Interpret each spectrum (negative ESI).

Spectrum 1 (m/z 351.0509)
282.0165 4
293.0092 8
307.0251 34
308.0314 9
321.0404 4
322.0117 9
323.0559 80 C18H11O6- (loss of CO)
324.0589 6
335.0196 8
351.0508 100 precursor
Interpretation: C19H11O7-; most likely C19H12O7 as [M-H]-. No structure assigned. (p = 0.99). Energy setting: 27.5.

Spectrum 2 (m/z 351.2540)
69.0332 3
80.0255 2
137.0963 5
259.2066 5 C18H27O- (loss of C3H8O3)
261.2231 2 C18H29O- (loss of C3H6O3)
289.2537 41 C20H33O- (loss of CH2O3)
290.2570 4
307.2643 3 C20H35O2- (loss of CO2)
333.2434 3 C21H33O3- (loss of H2O)
351.2540 100 precursor
Interpretation: C21H35O4-; most likely C21H36O4 as [M-H]-. No structure assigned. (p = 0.98). Energy setting: 27.5.
Candidates for C21H36O4 [M-H]-, with the chance of each: 5-(7-carboxyheptyl)-2-hexylcyclohex-3-ene-1-carboxylic acid, CCCCCCC1C=CC(CCCCCCCC(=O)O)CC1C(=O)O 0.35 | 2-(7-carboxyheptyl)-5-hexylcyclohex-3-ene-1-carboxylic acid, CCCCCCC1C=CC(CCCCCCCC(=O)O)C(C(=O)O)C1 0.05 | not listed 0.60

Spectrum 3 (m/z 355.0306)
133.0648 17
138.0311 16
149.0234 20
151.0392 15 C8H7O3-
159.0446 13 C10H7O2-
161.0600 29 C10H9O2-
163.0392 40
177.0550 13 C10H9O3-
179.0706 40
187.0396 17 C11H7O3-
193.0135 49 C9H5O5-
205.0501 62 C11H9O4-
249.0401 51 C12H9O6-
337.0199 100 C14H9O10- (loss of H2O)
Interpretation: [M-H]-, C14H12O11, O=C(O)CC(C(=O)O)C1c2c(cc(O)c(O)c2O)C(=O)OC1C(=O)O, Chebulic acid [level 2]. Energy setting: 27.5.

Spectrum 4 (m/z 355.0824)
190.0265 3
193.0136 4 C9H5O5-
221.0086 6
242.0217 3
257.0090 3
258.0166 3
274.0117 29
287.0194 3
299.0195 5
300.0268 3
309.0770 4 C18H13O5- (loss of CH2O2)
325.0353 3 C17H9O7- (loss of C2H6)
337.0716 4 C19H13O6- (loss of H2O)
355.0822 100 precursor
Interpretation: Ion formula C19H15O7-; adduct and structure open. (p = 1.00). Energy setting: 27.5.

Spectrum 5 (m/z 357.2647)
57.0333 21
127.1118 23
139.1119 29
151.1118 15
157.1226 47 C9H17O2-
186.1254 21
187.1332 32 C10H19O3-
199.1334 33 C11H19O3-
201.1492 31 C11H21O3-
297.2437 25 C18H33O3- (loss of C2H4O2)
309.2435 16 C19H33O3- (loss of CH4O2)
321.2438 17 C20H33O3- (loss of 2 H2O)
339.2542 21 C20H35O4- (loss of H2O)
357.2646 100 precursor
Interpretation: Ion formula C20H37O5-; adduct and structure open. (p = 0.96). Energy setting: 27.5.

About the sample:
Source given for the study: Triadica sebifera
Instrument: Q Exactive
Data set: Reference metabolome of Triadica sebifera, several tissues, redundant spectra removed
